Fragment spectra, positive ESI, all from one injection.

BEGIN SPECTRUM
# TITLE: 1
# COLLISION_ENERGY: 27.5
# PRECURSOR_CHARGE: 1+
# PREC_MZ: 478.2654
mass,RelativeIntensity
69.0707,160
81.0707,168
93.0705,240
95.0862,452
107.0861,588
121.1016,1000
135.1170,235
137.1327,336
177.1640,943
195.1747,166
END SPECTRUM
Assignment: Ion C22H40NO10+, likely [M+NH4]+ of C22H36O10; structure open.
Fragment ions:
- 195.1747 = C13H23O+
- 177.1640 = C13H21+
- 137.1327 = C10H17+
- 135.1170 = C10H15+
- 121.1016 = C9H13+
- 107.0861 = C8H11+
- 95.0862 = C7H11+
- 93.0705 = C7H9+
- 81.0707 = C6H9+
- 69.0707 = C5H9+

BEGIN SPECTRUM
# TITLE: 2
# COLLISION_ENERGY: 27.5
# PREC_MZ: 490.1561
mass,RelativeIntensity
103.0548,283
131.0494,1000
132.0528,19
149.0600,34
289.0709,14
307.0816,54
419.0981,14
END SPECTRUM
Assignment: No confident match or formula.

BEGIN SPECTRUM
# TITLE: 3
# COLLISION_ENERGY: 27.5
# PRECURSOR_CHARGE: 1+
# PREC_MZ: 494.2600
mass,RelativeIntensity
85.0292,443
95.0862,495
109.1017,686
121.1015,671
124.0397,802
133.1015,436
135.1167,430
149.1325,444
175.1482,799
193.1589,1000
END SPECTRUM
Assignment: Ion formula C22H40NO11+; adduct and structure open.
Fragment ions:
- 193.1589 = C13H21O+
- 175.1482 = C13H19+
- 149.1325 = C11H17+
- 135.1167 = C10H15+
- 133.1015 = C10H13+
- 121.1015 = C9H13+
- 109.1017 = C8H13+
- 95.0862 = C7H11+
- 85.0292 = C4H5O2+

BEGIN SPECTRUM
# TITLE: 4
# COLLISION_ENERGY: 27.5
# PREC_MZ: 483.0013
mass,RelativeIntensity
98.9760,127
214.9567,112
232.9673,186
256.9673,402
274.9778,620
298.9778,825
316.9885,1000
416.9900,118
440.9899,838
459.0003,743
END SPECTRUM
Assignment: Not annotated.

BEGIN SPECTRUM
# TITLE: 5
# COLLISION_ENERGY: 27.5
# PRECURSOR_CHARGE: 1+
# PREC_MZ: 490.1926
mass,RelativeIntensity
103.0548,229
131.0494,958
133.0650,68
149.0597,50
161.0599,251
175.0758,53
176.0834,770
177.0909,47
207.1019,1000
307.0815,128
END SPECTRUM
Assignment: Ion C21H32NO12+, likely [M+NH4]+ of C21H28O12; structure open.
Fragment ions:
- 207.1019 = C12H15O3+
- 177.0909 = C11H13O2+
- 176.0834 = C11H12O2+•
- 175.0758 = C11H11O2+
- 161.0599 = C10H9O2+
- 149.0597 = C9H9O2+
- 133.0650 = C9H9O+
- 131.0494 = C9H7O+
- 103.0548 = C8H7+
Ranked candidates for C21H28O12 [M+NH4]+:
- COc1cc(C=CCOC2OC(COC(=O)CC(=O)O)C(O)C(O)C2O)cc(OC)c1OC (in silico): 0.12
- other: 0.88

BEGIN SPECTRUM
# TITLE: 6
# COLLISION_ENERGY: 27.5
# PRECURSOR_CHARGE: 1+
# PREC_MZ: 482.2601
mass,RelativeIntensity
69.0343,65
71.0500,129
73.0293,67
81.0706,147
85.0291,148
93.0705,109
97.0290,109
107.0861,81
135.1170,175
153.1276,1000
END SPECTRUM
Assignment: Ion C21H40NO11+, likely [M+NH4]+ of C21H36O11; structure open.
Fragment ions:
- 153.1276 = C10H17O+
- 135.1170 = C10H15+
- 107.0861 = C8H11+
- 97.0290 = C5H5O2+
- 93.0705 = C7H9+
- 85.0291 = C4H5O2+
- 81.0706 = C6H9+
- 73.0293 = C3H5O2+
- 71.0500 = C4H7O+
- 69.0343 = C4H5O+
Ranked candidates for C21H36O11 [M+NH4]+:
- C=CC1(C)CCC(C(C)(C)OC2OC(COC3OCC(O)(CO)C3O)C(O)C(O)C2O)O1: 0.13
- CC1(C)C2CCC(O)(COC3OC(COC4OCC(O)(CO)C4O)C(O)C(O)C3O)C1C2: 0.04
- CC1(C)OC2(C)CCC1CC2OC1OC(COC2OCC(O)(CO)C2O)C(O)C(O)C1O: 0.04
- Linalool oxide D 3-[apiosyl-(1->6)-glucoside], C=CC1(C)CCC(OC2OC(COC3OCC(O)(CO)C3O)C(O)C(O)C2O)C(C)(C)O1: 0.04
- other: 0.75

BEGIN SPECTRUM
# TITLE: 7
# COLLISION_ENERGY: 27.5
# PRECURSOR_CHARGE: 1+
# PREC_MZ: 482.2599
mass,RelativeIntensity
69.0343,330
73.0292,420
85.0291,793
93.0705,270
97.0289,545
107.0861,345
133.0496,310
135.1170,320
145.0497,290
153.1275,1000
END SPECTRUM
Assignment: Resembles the [M+NH4]+ spectrum of [(1S,5R)-6,6-Dimethylbicyclo[3.1.1]hept-2-en-2-yl]methyl 6-O-alpha-L-arabinopyranosyl-beta-D-glucopyranoside (CC1(C)C2CC=C(COC3OC(COC4OCC(O)C(O)C4O)C(O)C(O)C3O)C1C2, m/z 464.2490); the precursor differs by +H2O. That gives C21H40NO11+. The formula is firmer than the structure.
Fragment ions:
- 153.1275 = C10H17O+
- 145.0497 = C6H9O4+
- 135.1170 = C10H15+
- 133.0496 = C5H9O4+
- 107.0861 = C8H11+
- 97.0289 = C5H5O2+
- 93.0705 = C7H9+
- 85.0291 = C4H5O2+
- 73.0292 = C3H5O2+
- 69.0343 = C4H5O+

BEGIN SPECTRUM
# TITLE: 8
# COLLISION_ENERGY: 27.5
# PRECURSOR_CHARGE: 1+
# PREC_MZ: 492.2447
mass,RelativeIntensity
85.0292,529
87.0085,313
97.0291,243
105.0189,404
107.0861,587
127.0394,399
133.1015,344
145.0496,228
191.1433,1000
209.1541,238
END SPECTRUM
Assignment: Ion formula C22H38NO11+; adduct and structure open.
Fragment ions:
- 209.1541 = C13H21O2+
- 191.1433 = C13H19O+
- 145.0496 = C6H9O4+
- 133.1015 = C10H13+
- 127.0394 = C6H7O3+
- 107.0861 = C8H11+
- 105.0189 = C3H5O4+
- 97.0291 = C5H5O2+
- 87.0085 = C3H3O3+
- 85.0292 = C4H5O2+

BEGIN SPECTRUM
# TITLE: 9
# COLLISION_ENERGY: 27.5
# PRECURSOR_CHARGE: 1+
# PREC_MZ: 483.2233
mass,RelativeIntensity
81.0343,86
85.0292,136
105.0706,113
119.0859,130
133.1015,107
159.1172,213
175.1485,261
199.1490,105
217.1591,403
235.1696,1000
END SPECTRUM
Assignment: Ion formula C24H35O10+; adduct and structure open. Class: Prenol lipids.
Fragment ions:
- 235.1696 = C15H23O2+
- 217.1591 = C15H21O+
- 199.1490 = C15H19+
- 175.1485 = C13H19+
- 159.1172 = C12H15+
- 133.1015 = C10H13+
- 119.0859 = C9H11+
- 105.0706 = C8H9+
- 85.0292 = C4H5O2+
- 81.0343 = C5H5O+

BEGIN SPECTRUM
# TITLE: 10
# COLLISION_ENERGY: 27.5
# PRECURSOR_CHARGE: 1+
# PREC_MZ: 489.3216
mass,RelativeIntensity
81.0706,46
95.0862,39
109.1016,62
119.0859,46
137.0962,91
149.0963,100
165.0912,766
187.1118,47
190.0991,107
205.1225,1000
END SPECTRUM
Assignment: Ion formula C29H45O6+; adduct and structure open. Class: Prenol lipids.
Fragment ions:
- 205.1225 = C13H17O2+
- 190.0991 = C12H14O2+•
- 187.1118 = C13H15O+
- 165.0912 = C10H13O2+
- 149.0963 = C10H13O+
- 137.0962 = C9H13O+
- 119.0859 = C9H11+
- 109.1016 = C8H13+
- 81.0706 = C6H9+

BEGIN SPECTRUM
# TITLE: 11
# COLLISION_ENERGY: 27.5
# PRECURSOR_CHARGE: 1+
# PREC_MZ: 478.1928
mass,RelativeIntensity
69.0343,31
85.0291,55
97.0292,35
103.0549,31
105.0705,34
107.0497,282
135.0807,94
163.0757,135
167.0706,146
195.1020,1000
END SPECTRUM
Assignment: Ion C20H32NO12+, likely [M+NH4]+ of C20H28O12; structure open.
Fragment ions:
- 195.1020 = C11H15O3+
- 167.0706 = C9H11O3+
- 163.0757 = C10H11O2+
- 135.0807 = C9H11O+
- 107.0497 = C7H7O+
- 85.0291 = C4H5O2+

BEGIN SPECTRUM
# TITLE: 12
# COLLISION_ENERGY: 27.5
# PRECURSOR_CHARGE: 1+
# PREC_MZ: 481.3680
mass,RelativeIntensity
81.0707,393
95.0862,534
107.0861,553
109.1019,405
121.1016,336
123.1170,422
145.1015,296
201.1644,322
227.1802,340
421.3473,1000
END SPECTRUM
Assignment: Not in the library, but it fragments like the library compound (C=C(C)C1CCC2(COC(C)=O)CCC3(C)C(CCC4C5(C)CCC(=O)C(C)(C)C5CCC43C)C12) offset by -2.0157 = -H2. Likely C32H48O3, observed as [M+H]+. Probably two fewer hydrogens (one more ring or double bond); the site is not known. The scaffold is a hypothesis.
Fragment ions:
- 421.3473 = C30H45O+ (C2H4O2 lost)
- 227.1802 = C17H23+
- 201.1644 = C15H21+
- 145.1015 = C11H13+
- 123.1170 = C9H15+
- 121.1016 = C9H13+
- 109.1019 = C8H13+
- 107.0861 = C8H11+
- 95.0862 = C7H11+
- 81.0707 = C6H9+

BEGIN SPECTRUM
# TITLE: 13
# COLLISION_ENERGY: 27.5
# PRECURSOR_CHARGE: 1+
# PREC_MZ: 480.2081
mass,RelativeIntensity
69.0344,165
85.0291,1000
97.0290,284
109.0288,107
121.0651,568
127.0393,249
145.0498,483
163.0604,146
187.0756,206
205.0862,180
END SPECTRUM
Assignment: Ion C20H34NO12+, likely [M+NH4]+ of C20H30O12; structure open.
Fragment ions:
- 205.0862 = C12H13O3+
- 187.0756 = C12H11O2+
- 163.0604 = C6H11O5+
- 145.0498 = C6H9O4+
- 127.0393 = C6H7O3+
- 121.0651 = C8H9O+
- 109.0288 = C6H5O2+
- 97.0290 = C5H5O2+
- 85.0291 = C4H5O2+
- 69.0344 = C4H5O+

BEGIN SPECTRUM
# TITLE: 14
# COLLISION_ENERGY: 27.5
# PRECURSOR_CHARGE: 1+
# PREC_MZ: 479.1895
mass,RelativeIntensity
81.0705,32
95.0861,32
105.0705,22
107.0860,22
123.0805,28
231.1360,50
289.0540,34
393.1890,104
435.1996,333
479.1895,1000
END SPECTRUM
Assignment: Ion C22H32NaO10+, likely [M+Na]+ of C22H32O10; structure open.
Fragment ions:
- 479.1895 = precursor
- 435.1996 = C21H32NaO8+ (CO2 lost)
- 393.1890 = C19H30NaO7+ (C3H2O3 lost)
- 289.0540 = C9H14NaO9+ (C13H18O lost)
- 231.1360 = C13H20NaO2+
- 123.0805 = C8H11O+
- 107.0860 = C8H11+
- 105.0705 = C8H9+
- 95.0861 = C7H11+
- 81.0705 = C6H9+
Ranked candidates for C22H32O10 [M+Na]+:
- CC1=CC(=O)CC(C)(C)C1C=CC(C)OC1OC(COC(=O)CC(=O)O)C(O)C(O)C1O (in silico): 0.10
- other: 0.90

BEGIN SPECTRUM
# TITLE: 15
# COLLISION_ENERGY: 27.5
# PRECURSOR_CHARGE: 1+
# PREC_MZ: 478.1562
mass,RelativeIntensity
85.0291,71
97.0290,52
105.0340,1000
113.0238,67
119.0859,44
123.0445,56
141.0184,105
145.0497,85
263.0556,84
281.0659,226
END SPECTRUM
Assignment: Ion formula C19H28NO13+; adduct and structure open. Class: Organooxygen compounds.
Fragment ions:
- 281.0659 = C13H13O7+ (C6H15NO6 lost)
- 145.0497 = C6H9O4+
- 141.0184 = C6H5O4+
- 123.0445 = C7H7O2+
- 119.0859 = C9H11+
- 113.0238 = C5H5O3+
- 105.0340 = C7H5O+
- 97.0290 = C5H5O2+
- 85.0291 = C4H5O2+

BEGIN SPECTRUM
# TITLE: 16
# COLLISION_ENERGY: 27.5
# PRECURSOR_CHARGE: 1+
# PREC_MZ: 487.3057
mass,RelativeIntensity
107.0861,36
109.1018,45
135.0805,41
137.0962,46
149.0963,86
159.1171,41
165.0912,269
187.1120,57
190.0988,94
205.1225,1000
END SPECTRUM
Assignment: Ion formula C29H43O6+; adduct and structure open.
Fragment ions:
- 205.1225 = C13H17O2+
- 187.1120 = C13H15O+
- 165.0912 = C10H13O2+
- 159.1171 = C12H15+
- 149.0963 = C10H13O+
- 137.0962 = C9H13O+
- 135.0805 = C9H11O+
- 109.1018 = C8H13+

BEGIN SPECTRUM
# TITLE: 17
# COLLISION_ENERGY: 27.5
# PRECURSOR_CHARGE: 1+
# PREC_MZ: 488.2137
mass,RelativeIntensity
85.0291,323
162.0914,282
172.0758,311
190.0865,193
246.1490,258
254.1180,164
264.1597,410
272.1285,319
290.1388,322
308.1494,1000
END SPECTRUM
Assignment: Ion C22H34NO11+, likely [M+H]+ of C22H33NO11; structure open.
Fragment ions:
- 308.1494 = C16H22NO5+ (C6H12O6 lost)
- 290.1388 = C16H20NO4+ (C6H14O7 lost)
- 264.1597 = C15H22NO3+
- 254.1180 = C16H16NO2+
- 246.1490 = C15H20NO2+
- 190.0865 = C11H12NO2+
- 172.0758 = C11H10NO+
- 162.0914 = C10H12NO+
- 85.0291 = C4H5O2+

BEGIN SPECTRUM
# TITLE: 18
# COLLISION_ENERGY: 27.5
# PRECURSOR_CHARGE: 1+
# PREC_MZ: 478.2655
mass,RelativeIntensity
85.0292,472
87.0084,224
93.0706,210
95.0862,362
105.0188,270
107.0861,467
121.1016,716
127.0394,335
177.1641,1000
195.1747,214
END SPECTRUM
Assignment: Ion C22H40NO10+, likely [M+NH4]+ of C22H36O10; structure open.
Fragment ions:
- 195.1747 = C13H23O+
- 177.1641 = C13H21+
- 127.0394 = C6H7O3+
- 121.1016 = C9H13+
- 107.0861 = C8H11+
- 105.0188 = C3H5O4+
- 95.0862 = C7H11+
- 93.0706 = C7H9+
- 87.0084 = C3H3O3+
- 85.0292 = C4H5O2+

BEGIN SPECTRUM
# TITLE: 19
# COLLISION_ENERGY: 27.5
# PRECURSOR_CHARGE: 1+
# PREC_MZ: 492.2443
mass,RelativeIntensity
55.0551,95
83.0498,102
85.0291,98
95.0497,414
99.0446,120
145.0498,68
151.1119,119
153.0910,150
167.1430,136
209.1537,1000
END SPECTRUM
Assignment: Ion C22H38NO11+, likely [M+NH4]+ of C22H34O11; structure open.
Fragment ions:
- 209.1537 = C13H21O2+
- 167.1430 = C11H19O+
- 153.0910 = C9H13O2+
- 151.1119 = C10H15O+
- 145.0498 = C6H9O4+
- 99.0446 = C5H7O2+
- 95.0497 = C6H7O+
- 85.0291 = C4H5O2+
- 83.0498 = C5H7O+
- 55.0551 = C4H7+

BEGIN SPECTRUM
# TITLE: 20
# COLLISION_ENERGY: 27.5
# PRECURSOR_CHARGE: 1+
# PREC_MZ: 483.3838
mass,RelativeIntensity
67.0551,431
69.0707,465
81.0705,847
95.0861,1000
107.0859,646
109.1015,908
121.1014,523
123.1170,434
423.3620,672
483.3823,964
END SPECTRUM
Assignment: Ion C32H51O3+, likely [M+H]+ of C32H50O3; structure open. Class: Prenol lipids.
Fragment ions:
- 483.3823 = precursor
- 423.3620 = C30H47O+ (C2H4O2 lost)
- 123.1170 = C9H15+
- 121.1014 = C9H13+
- 109.1015 = C8H13+
- 107.0859 = C8H11+
- 95.0861 = C7H11+
- 81.0705 = C6H9+
- 69.0707 = C5H9+
- 67.0551 = C5H7+

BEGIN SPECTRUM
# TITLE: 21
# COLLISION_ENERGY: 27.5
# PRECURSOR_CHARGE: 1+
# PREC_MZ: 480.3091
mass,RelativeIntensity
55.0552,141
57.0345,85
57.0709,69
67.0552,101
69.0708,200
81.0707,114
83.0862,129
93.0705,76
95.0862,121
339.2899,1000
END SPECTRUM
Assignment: Lipid: LPE 18:1 (C23H46NO7P, [M+H]+).
Fragment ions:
- 339.2899 = C21H39O3+ (C2H8NO4P lost)
- 95.0862 = C7H11+
- 93.0705 = C7H9+
- 83.0862 = C6H11+
- 81.0707 = C6H9+
- 69.0708 = C5H9+
- 67.0552 = C5H7+
- 57.0709 = C4H9+
- 57.0345 = C3H5O+
- 55.0552 = C4H7+

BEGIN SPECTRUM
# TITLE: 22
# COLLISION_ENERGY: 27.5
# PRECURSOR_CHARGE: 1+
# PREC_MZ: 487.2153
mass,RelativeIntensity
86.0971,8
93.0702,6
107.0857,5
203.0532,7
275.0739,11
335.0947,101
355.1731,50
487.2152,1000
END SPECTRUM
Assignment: Ion C21H36NaO11+, likely [M+Na]+ of C21H36O11; structure open.
Fragment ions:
- 487.2152 = precursor
- 355.1731 = C16H28NaO7+ (C5H8O4 lost)
- 335.0947 = C11H20NaO10+ (C10H16O lost)
- 275.0739 = C9H16NaO8+
- 203.0532 = C6H12NaO6+
- 107.0857 = C8H11+
- 93.0702 = C7H9+

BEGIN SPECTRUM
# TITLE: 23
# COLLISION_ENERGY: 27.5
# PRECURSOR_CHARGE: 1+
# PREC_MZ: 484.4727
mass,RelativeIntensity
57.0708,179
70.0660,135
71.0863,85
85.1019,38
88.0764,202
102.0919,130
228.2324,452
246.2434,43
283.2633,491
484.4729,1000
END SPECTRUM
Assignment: Ion formula C30H62NO3+; adduct and structure open.
Fragment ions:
- 484.4729 = precursor
- 283.2633 = C18H35O2+
- 246.2434 = C14H32NO2+
- 228.2324 = C14H30NO+
- 85.1019 = C6H13+
- 71.0863 = C5H11+
- 57.0708 = C4H9+

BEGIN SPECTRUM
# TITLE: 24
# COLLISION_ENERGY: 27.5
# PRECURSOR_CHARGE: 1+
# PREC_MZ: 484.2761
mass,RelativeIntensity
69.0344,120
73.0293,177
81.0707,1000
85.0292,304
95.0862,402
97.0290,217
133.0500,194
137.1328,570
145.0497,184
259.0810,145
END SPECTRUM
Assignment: Ion C21H42NO11+, likely [M+NH4]+ of C21H38O11; structure open.
Fragment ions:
- 145.0497 = C6H9O4+
- 137.1328 = C10H17+
- 133.0500 = C5H9O4+
- 97.0290 = C5H5O2+
- 95.0862 = C7H11+
- 85.0292 = C4H5O2+
- 81.0707 = C6H9+
- 73.0293 = C3H5O2+
- 69.0344 = C4H5O+

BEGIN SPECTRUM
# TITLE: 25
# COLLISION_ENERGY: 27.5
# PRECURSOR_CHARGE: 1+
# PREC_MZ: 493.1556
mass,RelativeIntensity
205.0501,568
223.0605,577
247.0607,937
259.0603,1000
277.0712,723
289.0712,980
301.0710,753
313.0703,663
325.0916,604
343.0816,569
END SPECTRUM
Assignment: Ion C20H29O14+, likely [M+H]+ of C20H28O14; structure open. Class: Organooxygen compounds.
Fragment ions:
- 343.0816 = C18H15O7+ (C2H14O7 lost)
- 325.0916 = C15H17O8+ (C5H12O6 lost)
- 259.0603 = C14H11O5+
- 247.0607 = C13H11O5+
- 223.0605 = C11H11O5+
- 205.0501 = C11H9O4+
Ranked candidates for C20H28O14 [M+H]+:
- CC(=O)c1c(O)c(C2OC(CO)C(O)C(O)C2O)c(O)c(C2OC(CO)C(O)C(O)C2O)c1O: 0.49
- other: 0.51

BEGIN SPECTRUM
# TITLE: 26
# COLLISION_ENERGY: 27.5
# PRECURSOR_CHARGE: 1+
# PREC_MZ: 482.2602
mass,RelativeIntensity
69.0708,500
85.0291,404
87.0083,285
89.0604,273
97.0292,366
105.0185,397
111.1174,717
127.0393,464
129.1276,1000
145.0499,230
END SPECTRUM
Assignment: Ion C21H40NO11+, likely [M+NH4]+ of C21H36O11; structure open. Class: Fatty Acyls.
Fragment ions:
- 145.0499 = C6H9O4+
- 129.1276 = C8H17O+
- 127.0393 = C6H7O3+
- 111.1174 = C8H15+
- 105.0185 = C3H5O4+
- 97.0292 = C5H5O2+
- 89.0604 = C4H9O2+
- 87.0083 = C3H3O3+
- 85.0291 = C4H5O2+
- 69.0708 = C5H9+

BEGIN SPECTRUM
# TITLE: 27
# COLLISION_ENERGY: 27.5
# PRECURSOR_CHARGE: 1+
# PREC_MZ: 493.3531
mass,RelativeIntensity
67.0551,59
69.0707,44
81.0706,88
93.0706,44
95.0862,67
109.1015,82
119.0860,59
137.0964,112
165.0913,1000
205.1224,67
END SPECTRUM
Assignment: Ion formula C29H49O6+; adduct and structure open. Class: Prenol lipids.
Fragment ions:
- 205.1224 = C13H17O2+
- 165.0913 = C10H13O2+
- 137.0964 = C9H13O+
- 119.0860 = C9H11+
- 109.1015 = C8H13+
- 95.0862 = C7H11+
- 93.0706 = C7H9+
- 81.0706 = C6H9+
- 69.0707 = C5H9+
- 67.0551 = C5H7+

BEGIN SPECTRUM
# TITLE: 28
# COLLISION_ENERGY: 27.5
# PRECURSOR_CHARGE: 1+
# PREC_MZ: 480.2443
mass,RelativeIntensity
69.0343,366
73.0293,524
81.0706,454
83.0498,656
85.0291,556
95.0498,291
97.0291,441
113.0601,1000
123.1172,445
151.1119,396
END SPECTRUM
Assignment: Ion C21H38NO11+, likely [M+NH4]+ of C21H34O11; structure open.
Fragment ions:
- 151.1119 = C10H15O+
- 123.1172 = C9H15+
- 113.0601 = C6H9O2+
- 97.0291 = C5H5O2+
- 95.0498 = C6H7O+
- 85.0291 = C4H5O2+
- 83.0498 = C5H7O+
- 81.0706 = C6H9+
- 73.0293 = C3H5O2+
- 69.0343 = C4H5O+

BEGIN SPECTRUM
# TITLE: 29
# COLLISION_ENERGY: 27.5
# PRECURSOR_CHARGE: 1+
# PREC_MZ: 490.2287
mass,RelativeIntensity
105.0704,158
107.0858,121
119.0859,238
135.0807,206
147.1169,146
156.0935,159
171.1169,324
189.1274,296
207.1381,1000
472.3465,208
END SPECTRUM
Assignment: Ion C22H36NO11+, likely [M+NH4]+ of C22H32O11; structure open.
Fragment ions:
- 207.1381 = C13H19O2+
- 189.1274 = C13H17O+
- 171.1169 = C13H15+
- 156.0935 = C12H12+•
- 147.1169 = C11H15+
- 135.0807 = C9H11O+
- 119.0859 = C9H11+
- 107.0858 = C8H11+
- 105.0704 = C8H9+

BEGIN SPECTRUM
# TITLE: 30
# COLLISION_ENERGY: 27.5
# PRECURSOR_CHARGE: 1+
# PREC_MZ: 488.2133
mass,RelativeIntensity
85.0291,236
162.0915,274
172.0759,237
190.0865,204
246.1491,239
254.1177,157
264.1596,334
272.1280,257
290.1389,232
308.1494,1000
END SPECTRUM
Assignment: Ion C22H34NO11+, likely [M+H]+ of C22H33NO11; structure open.
Fragment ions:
- 308.1494 = C16H22NO5+ (C6H12O6 lost)
- 290.1389 = C16H20NO4+ (C6H14O7 lost)
- 264.1596 = C15H22NO3+
- 254.1177 = C16H16NO2+
- 246.1491 = C15H20NO2+
- 190.0865 = C11H12NO2+
- 172.0759 = C11H10NO+
- 162.0915 = C10H12NO+
- 85.0291 = C4H5O2+

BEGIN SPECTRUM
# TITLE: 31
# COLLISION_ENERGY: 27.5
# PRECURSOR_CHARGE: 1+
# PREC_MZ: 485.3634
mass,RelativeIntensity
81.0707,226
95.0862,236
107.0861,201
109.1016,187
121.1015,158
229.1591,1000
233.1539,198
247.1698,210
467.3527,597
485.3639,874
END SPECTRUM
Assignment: Ion formula C31H49O4+; adduct and structure open.
Fragment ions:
- 485.3639 = precursor
- 467.3527 = C31H47O3+ (H2O lost)
- 247.1698 = C16H23O2+
- 233.1539 = C15H21O2+
- 229.1591 = C16H21O+
- 121.1015 = C9H13+
- 109.1016 = C8H13+
- 107.0861 = C8H11+
- 95.0862 = C7H11+
- 81.0707 = C6H9+

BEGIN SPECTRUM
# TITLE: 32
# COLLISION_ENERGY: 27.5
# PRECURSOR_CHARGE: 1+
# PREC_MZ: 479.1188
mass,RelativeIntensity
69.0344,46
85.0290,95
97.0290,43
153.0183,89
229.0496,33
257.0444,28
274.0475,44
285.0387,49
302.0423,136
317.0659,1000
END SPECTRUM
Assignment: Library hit: Isorhamnetin-3-O-glucoside; C22H22O12; [M+H]+; COc1cc(-c2oc3cc(O)cc(O)c3c(=O)c2OC2OC(CO)C(O)C(O)C2O)ccc1O. A positional isomer or stereoisomer could give the same spectrum.
Fragment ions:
- 317.0659 = C16H13O7+ (C6H10O5 lost)
- 302.0423 = C15H10O7+•
- 257.0444 = C14H9O5+
- 229.0496 = C13H9O4+
- 153.0183 = C7H5O4+
- 97.0290 = C5H5O2+
- 85.0290 = C4H5O2+
- 69.0344 = C4H5O+

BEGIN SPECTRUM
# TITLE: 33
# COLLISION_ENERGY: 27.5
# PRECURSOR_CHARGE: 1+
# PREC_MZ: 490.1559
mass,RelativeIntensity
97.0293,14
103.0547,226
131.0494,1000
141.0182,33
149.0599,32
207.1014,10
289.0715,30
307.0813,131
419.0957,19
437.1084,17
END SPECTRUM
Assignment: The ion is best explained as C20H28NO13+.
Fragment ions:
- 307.0813 = C15H15O7+ (C5H13NO6 lost)
- 131.0494 = C9H7O+
- 103.0547 = C8H7+

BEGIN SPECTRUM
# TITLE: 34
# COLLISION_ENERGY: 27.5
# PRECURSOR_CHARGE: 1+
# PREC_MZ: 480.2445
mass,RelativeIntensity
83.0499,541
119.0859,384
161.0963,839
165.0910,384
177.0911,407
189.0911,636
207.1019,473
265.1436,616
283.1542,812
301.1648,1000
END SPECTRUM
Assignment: Ion C21H38NO11+, likely [M+NH4]+ of C21H34O11; structure open.
Fragment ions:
- 301.1648 = C15H25O6+ (C6H13NO5 lost)
- 283.1542 = C15H23O5+ (C6H15NO6 lost)
- 207.1019 = C12H15O3+
- 189.0911 = C12H13O2+
- 177.0911 = C11H13O2+
- 165.0910 = C10H13O2+
- 161.0963 = C11H13O+
- 119.0859 = C9H11+
- 83.0499 = C5H7O+

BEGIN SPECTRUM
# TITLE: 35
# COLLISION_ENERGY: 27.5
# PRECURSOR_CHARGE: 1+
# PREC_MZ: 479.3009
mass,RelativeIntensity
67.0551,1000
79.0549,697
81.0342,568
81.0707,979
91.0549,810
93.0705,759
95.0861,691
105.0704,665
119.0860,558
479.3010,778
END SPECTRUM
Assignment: Ion formula C27H43O7+; adduct and structure open.
Fragment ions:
- 479.3010 = precursor
- 119.0860 = C9H11+
- 105.0704 = C8H9+
- 95.0861 = C7H11+
- 93.0705 = C7H9+
- 91.0549 = C7H7+
- 81.0707 = C6H9+
- 81.0342 = C5H5O+
- 79.0549 = C6H7+
- 67.0551 = C5H7+

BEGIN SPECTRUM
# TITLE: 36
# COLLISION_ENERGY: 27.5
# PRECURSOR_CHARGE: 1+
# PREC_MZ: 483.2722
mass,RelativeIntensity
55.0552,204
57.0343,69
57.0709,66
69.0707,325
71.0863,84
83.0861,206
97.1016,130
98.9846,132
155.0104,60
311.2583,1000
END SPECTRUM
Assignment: Ion C22H44O9P+, likely [M+H]+ of C22H43O9P; structure open. Class: Glycerophospholipids.
Fragment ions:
- 311.2583 = C19H35O3+ (C3H9O6P lost)
- 155.0104 = C3H8O5P+
- 98.9846 = H4O4P+
- 97.1016 = C7H13+
- 83.0861 = C6H11+
- 71.0863 = C5H11+
- 69.0707 = C5H9+
- 57.0709 = C4H9+
- 57.0343 = C3H5O+
- 55.0552 = C4H7+

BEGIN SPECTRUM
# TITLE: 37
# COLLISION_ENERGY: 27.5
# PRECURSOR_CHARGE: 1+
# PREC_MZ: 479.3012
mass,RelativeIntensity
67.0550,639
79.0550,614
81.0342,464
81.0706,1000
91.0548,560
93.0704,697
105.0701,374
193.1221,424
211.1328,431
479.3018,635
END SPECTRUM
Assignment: Ion formula C27H43O7+; adduct and structure open.
Fragment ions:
- 479.3018 = precursor
- 211.1328 = C12H19O3+
- 193.1221 = C12H17O2+
- 105.0701 = C8H9+
- 93.0704 = C7H9+
- 91.0548 = C7H7+
- 81.0706 = C6H9+
- 81.0342 = C5H5O+
- 79.0550 = C6H7+
- 67.0550 = C5H7+

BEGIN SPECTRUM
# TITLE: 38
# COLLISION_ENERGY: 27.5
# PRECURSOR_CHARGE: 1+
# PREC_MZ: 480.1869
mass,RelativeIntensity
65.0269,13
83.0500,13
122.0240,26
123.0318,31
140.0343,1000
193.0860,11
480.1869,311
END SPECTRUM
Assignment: Level 4: C23H30NO10+.

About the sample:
Organism listed for the study: Euonymus alatus
Instrument: Q Exactive
Dataset: Reference metabolome of Euonymus alatus, several tissues, redundant spectra removed
